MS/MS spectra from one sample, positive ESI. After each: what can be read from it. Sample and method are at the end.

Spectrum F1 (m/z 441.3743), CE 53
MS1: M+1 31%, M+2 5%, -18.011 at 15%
441.3737;0.37 <C30H49O2+ precursor>
423.3634;0.47 <C30H47O+>
299.2589;0.41
247.2059;0.20 <C17H27O+>
229.1953;0.21 <C17H25+>
221.1911;0.18 <C15H25O+>
219.1748;0.19 <C15H23O+>
215.1801;0.21 <C16H23+>
203.1800;0.35 <C15H23+>
201.1647;0.17 <C15H21+>
189.1645;0.23 <C14H21+>
177.1643;0.24 <C13H21+>
175.1486;0.23 <C13H19+>
163.1486;0.36 <C12H19+>
161.1326;0.20 <C12H17+>
159.1172;0.17 <C12H15+>
149.1329;0.24 <C11H17+>
147.1172;0.18 <C11H15+>
135.1171;0.34 <C10H15+>
133.1015;0.31 <C10H13+>
123.1170;0.20 <C9H15+>
121.1015;0.35 <C9H13+>
119.0857;0.38 <C9H11+>
111.0806;0.25 <C7H11O+>
109.1013;0.43 <C8H13+>
107.0857;0.48 <C8H11+>
105.0700;0.47 <C8H9+>
95.0857;1.00 <C7H11+>
95.0494;0.17 <C6H7O+>
93.0700;0.43 <C7H9+>
91.0544;0.59 <C7H7+>
81.0700;0.54 <C6H9+>
79.0544;0.38 <C6H7+>
70.0653;0.20
69.0701;0.19 <C5H9+>
67.0544;0.52 <C5H7+>
ID: Level 4: C30H49O2+. Retention 6.8 min.

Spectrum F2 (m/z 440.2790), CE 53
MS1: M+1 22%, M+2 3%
423.3630;0.62
300.2619;0.17
299.2584;0.80 <C18H35O3+>
247.2054;0.20 <C17H27O+>
229.1955;0.22 <C17H25+>
221.1905;0.21 <C15H25O+>
219.1749;0.19 <C15H23O+>
217.1954;0.20 <C16H25+>
215.1801;0.31 <C16H23+>
203.1798;0.42 <C15H23+>
201.1641;0.24 <C15H21+>
189.1642;0.28 <C14H21+>
177.1638;0.25 <C13H21+>
175.1485;0.29 <C13H19+>
163.1484;0.37 <C12H19+>
161.1328;0.30 <C12H17+>
159.1172;0.19 <C12H15+>
149.1328;0.32 <C11H17+>
147.1172;0.27 <C11H15+>
135.1171;0.34 <C10H15+>
133.1015;0.35 <C10H13+>
123.1170;0.26 <C9H15+>
121.1014;0.38 <C9H13+>
119.0857;0.38 <C9H11+>
111.0806;0.30 <C7H11O+>
109.1013;0.54 <C8H13+>
107.0857;0.48 <C8H11+>
105.0700;0.52 <C8H9+>
95.0856;1.00 <C7H11+>
95.0493;0.18 <C6H7O+>
93.0700;0.40 <C7H9+>
91.0544;0.61 <C7H7+>
81.0700;0.51 <C6H9+>
79.0544;0.40 <C6H7+>
70.0654;0.18 <C4H8N+>
67.0544;0.50 <C5H7+>
ID: Lipid: LPE 15:0 (C20H42NO7P, [M+H]+). Retention 6.8 min.

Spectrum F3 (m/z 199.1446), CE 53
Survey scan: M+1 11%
182.0814;0.01
181.0981;0.02
163.0867;0.01
154.0866;0.03
152.0710;0.01
126.0553;0.01
101.0791;0.06
100.0758;1.00 <C5H10NO+>
82.0653;0.02
81.0337;0.06 <C5H5O+>
70.0654;0.02
56.0498;0.03
ID: Ion formula C10H19N2O2+; adduct and structure open. (p = 1.00). Retention 6.8 min.

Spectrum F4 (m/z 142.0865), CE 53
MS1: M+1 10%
142.0866;0.94 <C7H12NO2+ precursor>
125.0711;0.02
124.0759;0.09 <C7H10NO+>
115.1234;0.01
114.0915;0.01
113.0906;0.01
112.0871;0.14
101.0791;0.08
100.0758;1.00 <C5H10NO+>
99.0635;0.03
98.0602;0.47 <C5H8NO+>
97.0651;0.02
96.0810;0.10 <C6H10N+>
96.0446;0.02
86.0602;0.10 <C4H8NO+>
85.0762;0.09
84.0446;0.01
83.0493;0.06 <C5H7O+>
82.0653;0.06 <C5H8N+>
81.0700;0.02
81.0337;0.02
79.0545;0.02
79.0181;0.01
72.0809;0.04
72.0447;0.02
71.0606;0.02
70.0653;0.15 <C4H8N+>
69.0701;0.03
69.0337;0.09 <C4H5O+>
68.0497;0.03
67.0545;0.01
60.0446;0.02
58.0654;0.03
57.0338;0.03
56.0498;0.09 <C3H6N+>
55.0546;0.01
ID: Ion formula C7H12NO2+; adduct and structure open. (p = 0.99). Retention 6.8 min.

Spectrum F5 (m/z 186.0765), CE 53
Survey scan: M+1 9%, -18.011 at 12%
186.0767;0.18 <C8H12NO4+ precursor>
169.0498;0.04
168.1023;0.03
168.0661;0.03
144.0662;0.04
142.0868;0.02
141.0746;0.08
141.0562;0.03
140.1071;0.09
140.0709;1.00 <C7H10NO2+>
138.0551;0.02
126.0553;0.05 <C6H8NO2+>
124.0762;0.02
114.0551;0.02
113.0794;0.02
113.0602;0.02
112.0759;0.31 <C6H10NO+>
111.0442;0.02
101.0408;0.02
98.0602;0.19 <C5H8NO+>
96.0445;0.02
95.0495;0.02
94.0653;0.03
86.0603;0.03
84.0810;0.05 <C5H10N+>
84.0446;0.04 <C4H6NO+>
83.0492;0.02
82.0653;0.03
81.0702;0.02
79.0544;0.02
70.0653;0.12 <C4H8N+>
69.0337;0.04 <C4H5O+>
68.0497;0.13 <C4H6N+>
67.0544;0.04 <C5H7+>
57.0338;0.05 <C3H5O+>
56.0498;0.02
ID: Ion formula C8H12NO4+; adduct and structure open. (p = 1.00). Retention 6.8 min.
Possible structures for C8H11NO4 [M+H]+ (probability): 1-(2-oxopropanoyl)pyrrolidine-2-carboxylic acid, CC(=O)C(=O)N1CCCC1C(=O)O 0.22 | none of these 0.78

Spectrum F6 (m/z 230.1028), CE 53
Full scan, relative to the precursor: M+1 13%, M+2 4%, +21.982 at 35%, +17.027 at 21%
230.1025;0.59 <C10H16NO5+ precursor>
212.0923;0.20 <C10H14NO4+>
211.1080;0.10
202.1078;0.08 <C9H16NO4+>
195.0654;0.08 <C10H11O4+>
194.0816;0.09 <C10H12NO3+>
184.0974;0.07 <C9H14NO3+>
183.1139;0.07
182.0818;0.09 <C9H12NO3+>
177.0551;0.09 <C10H9O3+>
166.0867;0.09 <C9H12NO2+>
141.1024;0.05
126.0916;0.11 <C7H12NO+>
117.0548;0.13 <C5H9O3+>
116.0708;0.29 <C5H10NO2+>
112.0759;0.13 <C6H10NO+>
111.0443;0.13 <C6H7O2+>
110.0600;0.05 <C6H8NO+>
99.0443;0.10 <C5H7O2+>
98.0602;0.23 <C5H8NO+>
97.0286;0.09 <C5H5O2+>
95.0493;0.14 <C6H7O+>
86.0966;0.31 <C5H12N+>
86.0602;0.77 <C4H8NO+>
84.0810;0.13 <C5H10N+>
83.0491;0.06 <C5H7O+>
82.0654;0.06 <C5H8N+>
81.0700;0.05 <C6H9+>
81.0337;0.19 <C5H5O+>
77.0913;0.08
72.0810;0.25 <C4H10N+>
71.0494;0.05 <C4H7O+>
70.0653;1.00 <C4H8N+>
69.0337;0.16 <C4H5O+>
68.0497;0.06 <C4H6N+>
67.0545;0.09 <C5H7+>
ID: Ion formula C10H16NO5+; adduct and structure open. (p = 0.99). Retention 6.9 min.

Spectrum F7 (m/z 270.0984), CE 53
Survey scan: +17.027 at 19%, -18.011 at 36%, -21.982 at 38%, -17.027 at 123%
253.0710;0.67 <C12H13O6+>
243.0867;0.22 <C11H15O6+>
235.0604;0.54 <C12H11O5+>
225.0762;0.59 <C11H13O5+>
213.0759;0.07 <C10H13O5+>
211.0607;0.15 <C10H11O5+>
207.0657;0.38 <C11H11O4+>
197.0450;0.05 <C9H9O5+>
195.0660;0.07 <C10H11O4+>
193.0502;0.39 <C10H9O4+>
183.0658;0.45 <C9H11O4+>
181.0498;0.10 <C9H9O4+>
179.0708;0.33 <C10H11O3+>
169.0501;0.15 <C8H9O4+>
167.0710;0.05 <C9H11O3+>
165.0550;0.76 <C9H9O3+>
153.0549;0.19 <C8H9O3+>
151.0393;0.27 <C8H7O3+>
147.0440;0.04 <C9H7O2+>
143.0706;0.05 <C7H11O3+>
141.0550;0.08 <C7H9O3+>
139.0391;0.04 <C7H7O3+>
137.0601;0.11 <C8H9O2+>
127.0392;1.00 <C6H7O3+>
125.0600;0.04 <C7H9O2+>
123.0443;0.16 <C7H7O2+>
111.0443;0.06 <C6H7O2+>
109.0651;0.06 <C7H9O+>
101.0235;0.24 <C4H5O3+>
95.0493;0.16 <C6H7O+>
91.0544;0.14 <C7H7+>
83.0493;0.05 <C5H7O+>
81.0337;0.06 <C5H5O+>
79.0545;0.07 <C6H7+>
67.0544;0.09 <C5H7+>
65.0388;0.16 <C5H5+>
ID: Ion formula C12H16NO6+; adduct and structure open. Another ion of the same compound would help confirm this. (p = 0.90). Retention 6.9 min.

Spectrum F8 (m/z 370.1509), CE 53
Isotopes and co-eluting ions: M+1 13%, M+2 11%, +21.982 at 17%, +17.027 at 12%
370.1474;0.08 <C17H24NO8+ precursor>
353.1760;0.02
352.1393;0.05 <C17H22NO7+>
351.1292;0.02
271.0824;0.04
253.0715;0.02
181.0505;0.02
165.0556;0.02
127.0394;0.10 <C6H7O3+>
116.0708;0.05 <C5H10NO2+>
115.0546;0.02
114.0667;0.02
111.0441;0.03
110.0717;0.01
110.0602;0.03
101.0792;0.06
100.0759;1.00 <C5H10NO+>
95.0495;0.02
94.0654;0.02
91.0544;0.05 <C7H7+>
85.0285;0.02
84.0810;0.08 <C5H10N+>
84.0445;0.02
83.0493;0.02
82.0654;0.03
81.0700;0.02
81.0336;0.04 <C5H5O+>
80.0497;0.02
79.0545;0.03
72.0809;0.02
70.0653;0.11 <C4H8N+>
69.0336;0.02
68.0496;0.03
67.0544;0.03
65.0388;0.03
56.0498;0.05 <C3H6N+>
ID: Precursor ion composition C17H24NO8+; no structure assigned. Retention 6.9 min.

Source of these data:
Study organism: Mus musculus
Mass spectrometer: Thermo Q Exactive Orbitrap
Preparation in this study: Stool homogenized in 50% acetonitrile, extracted with cold methanol containing labelled internal standards; 10 uL injected on HILIC (ZIC-pHILIC) LC-MS, Q Exactive Orbitrap, full scan with polarity switching, 85-1275 m/z; IDEOM processing.
Study design: Germ-free NOD mice were colonized with stool microbiota from human trial participants who did or did not respond to short-chain fatty acid biotherapy. Stool metabolomes of the pups were compared between mice receiving responder and non-responder microbiota.
Run details: chromatography: HILIC; Merck SeQuant ZIC-pHILIC (150 x 2.1mm,5um); material: Feces
Project: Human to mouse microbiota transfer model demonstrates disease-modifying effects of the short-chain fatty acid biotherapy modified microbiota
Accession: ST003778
